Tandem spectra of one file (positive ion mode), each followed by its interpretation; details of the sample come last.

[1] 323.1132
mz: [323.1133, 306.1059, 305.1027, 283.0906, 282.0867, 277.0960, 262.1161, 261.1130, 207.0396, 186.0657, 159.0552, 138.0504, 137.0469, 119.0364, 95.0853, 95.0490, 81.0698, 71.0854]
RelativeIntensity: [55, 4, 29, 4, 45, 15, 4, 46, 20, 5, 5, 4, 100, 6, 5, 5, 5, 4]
annotation: ["C17H15N4O3+ (precursor)", null, "C17H13N4O2+", null, "C15H12N3O3+", null, null, "C16H13N4+", null, "C10H8N3O+", "C9H7N2O+", null, "C7H7NO2+•", null, null, "C6H7O+", "C6H9+", null]
Annotation: The ion is C17H15N4O3+. Retention time: 6.3 min.

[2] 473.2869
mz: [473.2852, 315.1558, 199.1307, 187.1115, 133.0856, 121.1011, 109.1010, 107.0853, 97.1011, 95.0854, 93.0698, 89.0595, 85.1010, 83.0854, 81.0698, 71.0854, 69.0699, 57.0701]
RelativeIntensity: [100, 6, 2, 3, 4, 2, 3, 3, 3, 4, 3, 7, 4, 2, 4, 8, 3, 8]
annotation: ["C26H42NaO6+ (precursor)", "C17H24NaO4+", "C9H20NaO3+", "C13H15O+", null, "C9H13+", "C8H13+", "C8H11+", "C7H13+", "C7H11+", "C7H9+", null, "C6H13+", "C6H11+", "C6H9+", "C5H11+", "C5H9+", "C4H9+"]
Annotation: Likely formula C26H42O6 ([M+Na]+, ion C26H42NaO6+). Retention time: 7.0 min.

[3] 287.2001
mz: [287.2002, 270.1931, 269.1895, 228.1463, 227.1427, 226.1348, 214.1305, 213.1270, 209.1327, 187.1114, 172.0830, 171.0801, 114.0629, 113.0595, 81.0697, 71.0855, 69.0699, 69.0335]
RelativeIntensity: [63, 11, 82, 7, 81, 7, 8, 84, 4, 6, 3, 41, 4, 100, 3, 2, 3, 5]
annotation: ["C19H27O2+ (precursor)", null, "C19H25O+", null, "C16H19O+", null, null, "C15H17O+", null, "C13H15O+", null, "C12H11O+", null, "C6H9O2+", null, null, null, "C4H5O+"]
Annotation: The ion is C19H27O2+. Retention time: 6.3 min.

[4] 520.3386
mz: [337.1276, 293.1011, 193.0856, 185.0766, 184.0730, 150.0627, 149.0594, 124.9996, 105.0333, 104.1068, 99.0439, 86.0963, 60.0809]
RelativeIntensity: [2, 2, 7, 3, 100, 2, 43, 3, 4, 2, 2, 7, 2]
annotation: [null, null, "C11H13O3+", null, "C5H15NO4P+", null, "C9H9O2+", null, "C7H5O+", null, null, "C5H12N+", null]
Annotation: The ion is C26H51NO7P+. Retention time: 6.1 min.

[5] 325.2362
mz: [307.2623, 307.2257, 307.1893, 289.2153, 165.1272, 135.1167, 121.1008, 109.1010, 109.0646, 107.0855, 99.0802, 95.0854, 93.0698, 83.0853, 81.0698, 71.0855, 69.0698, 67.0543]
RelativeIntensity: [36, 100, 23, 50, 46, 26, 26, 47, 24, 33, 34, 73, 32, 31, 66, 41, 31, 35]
annotation: [null, "C19H31O3+", null, "C19H29O2+", "C11H17O+", "C10H15+", "C9H13+", "C8H13+", "C7H9O+", "C8H11+", "C6H11O+", "C7H11+", "C7H9+", "C6H11+", "C6H9+", "C5H11+", "C5H9+", "C5H7+"]
Annotation: The ion is C19H33O4+. Retention time: 6.3 min.

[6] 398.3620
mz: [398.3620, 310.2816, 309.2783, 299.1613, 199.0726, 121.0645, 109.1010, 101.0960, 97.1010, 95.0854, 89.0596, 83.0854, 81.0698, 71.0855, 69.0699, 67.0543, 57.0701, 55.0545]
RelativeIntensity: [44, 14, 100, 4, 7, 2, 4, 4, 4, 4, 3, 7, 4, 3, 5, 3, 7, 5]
annotation: ["C24H48NO3+ (precursor)", null, "C20H37O2+", null, null, null, null, "C6H13O+", "C7H13+", "C7H11+", null, "C6H11+", "C6H9+", null, "C5H9+", null, "C4H9+", "C4H7+"]
Annotation: The ion is C24H48NO3+. Retention time: 7.2 min.
Candidates for C24H48NO3 [M]+, with the chance of each: CCCCCCCCC=CCCCCCCCC(=O)OCC[N+](C)(C)CCO: 0.46 | other: 0.54

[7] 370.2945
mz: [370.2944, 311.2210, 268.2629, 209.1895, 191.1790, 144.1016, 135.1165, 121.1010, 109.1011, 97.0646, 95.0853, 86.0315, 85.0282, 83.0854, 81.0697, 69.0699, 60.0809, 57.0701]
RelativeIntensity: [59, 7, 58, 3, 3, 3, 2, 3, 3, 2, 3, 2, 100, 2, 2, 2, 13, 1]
annotation: ["C21H40NO4+ (precursor)", "C18H31O4+", "C17H34NO+", null, null, null, null, null, null, null, null, null, "C4H5O2+", null, null, null, "C3H10N+", null]
Annotation: [M+H]+ of CAR 14:1, C21H39NO4 (rule-based lipid annotation). Retention time: 5.8 min.

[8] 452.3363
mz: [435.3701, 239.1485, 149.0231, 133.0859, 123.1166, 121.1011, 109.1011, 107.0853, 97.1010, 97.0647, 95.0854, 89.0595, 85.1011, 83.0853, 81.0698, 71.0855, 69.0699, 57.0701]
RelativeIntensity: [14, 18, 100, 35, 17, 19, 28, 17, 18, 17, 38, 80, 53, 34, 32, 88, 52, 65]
annotation: [null, null, "C8H5O3+", null, "C9H15+", "C9H13+", "C8H13+", "C8H11+", "C7H13+", "C6H9O+", "C7H11+", null, "C6H13+", "C6H11+", "C6H9+", "C5H11+", "C5H9+", "C4H9+"]
Annotation: The ion is C26H46NO5+. Retention time: 8.3 min.

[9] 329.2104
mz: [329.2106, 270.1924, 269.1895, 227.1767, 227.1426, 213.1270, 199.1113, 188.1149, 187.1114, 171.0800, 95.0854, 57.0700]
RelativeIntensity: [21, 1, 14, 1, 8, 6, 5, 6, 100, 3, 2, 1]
annotation: ["C21H29O3+ (precursor)", null, "C19H25O+", null, "C16H19O+", "C15H17O+", "C14H15O+", null, "C13H15O+", null, null, null]
Annotation: The ion is C21H29O3+. Retention time: 7.2 min.

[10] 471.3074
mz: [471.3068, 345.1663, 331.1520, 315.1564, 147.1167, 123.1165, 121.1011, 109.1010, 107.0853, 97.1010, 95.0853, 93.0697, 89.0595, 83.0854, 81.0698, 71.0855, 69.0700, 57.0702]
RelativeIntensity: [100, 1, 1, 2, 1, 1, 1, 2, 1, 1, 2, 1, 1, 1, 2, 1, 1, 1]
annotation: ["C27H44NaO5+ (precursor)", "C18H26NaO5+", "C17H24NaO5+", "C17H24NaO4+", "C11H15+", "C9H15+", "C9H13+", "C8H13+", "C8H11+", "C7H13+", "C7H11+", "C7H9+", null, "C6H11+", "C6H9+", "C5H11+", "C5H9+", "C4H9+"]
Annotation: Likely formula C27H44O5 ([M+Na]+, ion C27H44NaO5+). Retention time: 8.3 min.

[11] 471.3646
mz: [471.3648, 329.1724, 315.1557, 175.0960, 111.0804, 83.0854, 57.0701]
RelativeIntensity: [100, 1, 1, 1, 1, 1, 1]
annotation: ["C25H52NaO6+ (precursor)", null, null, "C8H15O4+", "C7H11O+", "C6H11+", "C4H9+"]
Annotation: Likely formula C25H52O6 ([M+Na]+, ion C25H52NaO6+). Another ion of the same compound would help confirm this. Retention time: 8.4 min.

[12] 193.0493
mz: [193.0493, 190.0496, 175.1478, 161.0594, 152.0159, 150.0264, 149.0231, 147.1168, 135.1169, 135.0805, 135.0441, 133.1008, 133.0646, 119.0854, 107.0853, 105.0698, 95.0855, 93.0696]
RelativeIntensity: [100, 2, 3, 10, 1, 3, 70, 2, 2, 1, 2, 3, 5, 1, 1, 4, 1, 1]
annotation: ["C10H9O4+ (precursor)", null, null, null, null, null, "C8H5O3+", null, null, null, null, null, null, null, null, "C8H9+", null, null]
Annotation: The ion is C10H9O4+. Retention time: 7.7 min.
Candidates for C10H8O4 [M+H]+, with the chance of each: 3,4-dihydro-2,5-benzodioxocine-1,6-dione, O=C1OCCOC(=O)c2ccccc21: 0.07 | 3,6-dioxabicyclo[6.2.2]dodeca-1(10),8,11-triene-2,7-dione, O=C1OCCOC(=O)c2ccc1cc2: 0.03 | other: 0.90

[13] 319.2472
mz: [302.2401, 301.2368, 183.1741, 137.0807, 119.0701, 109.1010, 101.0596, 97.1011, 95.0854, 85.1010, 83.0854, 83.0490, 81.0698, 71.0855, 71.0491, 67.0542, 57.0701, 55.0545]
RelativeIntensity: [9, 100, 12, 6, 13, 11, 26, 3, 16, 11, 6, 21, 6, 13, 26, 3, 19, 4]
annotation: [null, "C17H33O4+", "C12H23O+", "C5H13O4+", "C5H11O3+", "C8H13+", "C5H9O2+", null, "C7H11+", "C6H13+", "C6H11+", "C5H7O+", "C6H9+", "C5H11+", "C4H7O+", null, "C4H9+", "C4H7+"]
Annotation: Likely formula C17H34O5 ([M+H]+, ion C17H35O5+). Retention time: 6.2 min.
Candidates for C17H34O5 [M+H]+, with the chance of each: [3-hydroxy-2,2-bis(hydroxymethyl)propyl] dodecanoate, CCCCCCCCCCCC(=O)OCC(CO)(CO)CO: 0.33 | other: 0.67

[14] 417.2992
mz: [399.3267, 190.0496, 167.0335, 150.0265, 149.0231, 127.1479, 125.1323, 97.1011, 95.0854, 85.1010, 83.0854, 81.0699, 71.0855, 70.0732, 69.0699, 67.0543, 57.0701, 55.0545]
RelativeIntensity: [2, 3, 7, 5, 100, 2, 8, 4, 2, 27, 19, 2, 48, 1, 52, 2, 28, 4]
annotation: [null, null, "C8H7O4+", null, "C8H5O3+", "C9H19+", "C9H17+", null, null, "C6H13+", "C6H11+", null, "C5H11+", null, "C5H9+", null, "C4H9+", "C4H7+"]
Annotation: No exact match. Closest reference: a known compound, CC(CC(=O)OCC=CCO)C1CCC2C3CCC4CC(O)CCC4(C)C3CCC12C ([M+H]+ 433.3312), shifted by -16.0313 (-CH4). Ion C26H41O4+, neutral C26H40O4. Treat the relationship as a lead only. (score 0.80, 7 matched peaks). Retention time: 8.2 min.

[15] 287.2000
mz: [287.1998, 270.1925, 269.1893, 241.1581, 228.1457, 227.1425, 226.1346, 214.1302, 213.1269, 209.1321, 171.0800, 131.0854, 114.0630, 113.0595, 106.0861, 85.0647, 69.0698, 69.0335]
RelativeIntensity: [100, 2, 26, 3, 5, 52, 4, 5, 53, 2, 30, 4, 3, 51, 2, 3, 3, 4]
annotation: ["C19H27O2+ (precursor)", null, "C19H25O+", "C17H21O+", null, "C16H19O+", null, null, "C15H17O+", "C16H17+", "C12H11O+", "C10H11+", null, "C6H9O2+", null, "C5H9O+", "C5H9+", "C4H5O+"]
Annotation: The ion is C19H27O2+. Retention time: 5.9 min.

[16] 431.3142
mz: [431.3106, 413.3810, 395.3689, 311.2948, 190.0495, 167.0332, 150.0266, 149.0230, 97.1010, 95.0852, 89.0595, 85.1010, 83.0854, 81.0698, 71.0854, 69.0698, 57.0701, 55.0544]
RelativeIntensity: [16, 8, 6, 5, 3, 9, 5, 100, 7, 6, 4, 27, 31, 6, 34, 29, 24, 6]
annotation: ["C27H43O4+ (precursor)", null, null, "C20H39O2+", null, "C8H7O4+", null, "C8H5O3+", "C7H13+", "C7H11+", null, "C6H13+", "C6H11+", "C6H9+", "C5H11+", "C5H9+", "C4H9+", "C4H7+"]
Annotation: Likely formula C27H42O4 ([M+H]+, ion C27H43O4+). Likely class: Benzene and substituted derivatives. Retention time: 8.7 min.
Candidates for C27H42O4 [M+H]+, with the chance of each: CCCCCC=CCCOC(=O)c1ccccc1C(=O)OCCCCCCCCCC (in silico): 0.15 | 2-O-pent-4-enyl 1-O-tetradecyl benzene-1,2-dicarboxylate, C=CCCCOC(=O)c1ccccc1C(=O)OCCCCCCCCCCCCCC: 0.05 | C=C(C)CCOC(=O)c1ccccc1C(=O)OCCCCCCCCCCCCCC: 0.05 | other: 0.75

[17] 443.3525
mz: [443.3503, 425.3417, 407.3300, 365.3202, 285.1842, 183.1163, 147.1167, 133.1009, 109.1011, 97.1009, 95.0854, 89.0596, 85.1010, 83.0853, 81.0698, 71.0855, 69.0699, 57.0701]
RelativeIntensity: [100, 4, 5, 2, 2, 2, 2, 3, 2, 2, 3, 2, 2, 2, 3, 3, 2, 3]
annotation: ["C29H47O3+ (precursor)", "C29H45O2+", "C29H43O+", "C27H41+", "C19H25O2+", "C14H15+", "C11H15+", "C10H13+", "C8H13+", "C7H13+", "C7H11+", null, "C6H13+", "C6H11+", "C6H9+", "C5H11+", "C5H9+", "C4H9+"]
Annotation: Ion formula probably C29H47O3+. Another ion of the same compound would help confirm this. Retention time: 7.9 min.

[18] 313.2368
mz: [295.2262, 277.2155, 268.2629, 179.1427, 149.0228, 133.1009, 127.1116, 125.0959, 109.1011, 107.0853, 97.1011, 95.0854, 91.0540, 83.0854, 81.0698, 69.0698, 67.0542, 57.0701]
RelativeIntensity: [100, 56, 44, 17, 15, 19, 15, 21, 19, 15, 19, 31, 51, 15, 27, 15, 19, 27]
annotation: ["C18H31O3+", "C18H29O2+", null, "C12H19O+", null, "C10H13+", "C8H15O+", "C8H13O+", "C8H13+", "C8H11+", "C7H13+", "C7H11+", "C7H7+", "C6H11+", "C6H9+", "C5H9+", "C5H7+", "C4H9+"]
Annotation: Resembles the [M+H-H2O]+ spectrum of FA 18:2;O3 (m/z 311.2217); the precursor differs by +H2. Ion formula C18H33O4+. The scaffold is a hypothesis. Retention time: 5.8 min.

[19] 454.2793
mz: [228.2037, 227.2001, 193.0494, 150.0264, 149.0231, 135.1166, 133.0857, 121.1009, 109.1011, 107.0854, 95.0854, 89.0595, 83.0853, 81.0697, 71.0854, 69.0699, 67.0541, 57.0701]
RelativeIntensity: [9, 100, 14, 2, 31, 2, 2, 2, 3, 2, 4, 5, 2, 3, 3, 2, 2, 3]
annotation: [null, "C14H27O2+", "C10H9O4+", null, "C8H5O3+", null, null, null, null, null, "C7H11+", null, null, null, null, null, null, null]
Annotation: Likely formula C24H36O7 ([M+NH4]+, ion C24H40NO7+). Retention time: 7.7 min.

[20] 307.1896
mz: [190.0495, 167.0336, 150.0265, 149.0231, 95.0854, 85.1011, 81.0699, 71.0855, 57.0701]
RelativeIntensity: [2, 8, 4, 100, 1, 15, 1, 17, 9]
annotation: [null, "C8H7O4+", null, "C8H5O3+", null, "C6H13+", null, "C5H11+", "C4H9+"]
Annotation: Likely formula C18H26O4 ([M+H]+, ion C18H27O4+). Retention time: 6.8 min.
Candidates for C18H26O4 [M+H]+, with the chance of each: Monoisodecyl phthalate, CC(C)CCCCCCCOC(=O)c1ccccc1C(=O)O: 0.11 | other: 0.89

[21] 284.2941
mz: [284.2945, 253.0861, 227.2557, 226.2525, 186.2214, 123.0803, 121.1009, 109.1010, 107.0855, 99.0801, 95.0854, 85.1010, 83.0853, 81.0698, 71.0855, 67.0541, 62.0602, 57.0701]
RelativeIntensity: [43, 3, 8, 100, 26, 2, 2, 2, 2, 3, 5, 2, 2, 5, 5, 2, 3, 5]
annotation: ["C18H38NO+ (precursor)", null, null, "C15H32N+", "C12H28N+", null, null, null, null, null, "C7H11+", null, null, "C6H9+", "C5H11+", null, null, "C4H9+"]
Annotation: Likely formula C18H37NO ([M+H]+, ion C18H38NO+). Retention time: 5.8 min.

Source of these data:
Source given for the study: built environment
Acquired on: Q Exactive
Study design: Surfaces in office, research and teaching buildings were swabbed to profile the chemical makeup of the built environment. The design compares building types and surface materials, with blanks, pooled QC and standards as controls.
This injection: method: C18 positive ESI Q Exactive Plus; surface location: couch_Rarmrest; material: wood surface swab; setting: teaching building; extract: 50% ethanol
Data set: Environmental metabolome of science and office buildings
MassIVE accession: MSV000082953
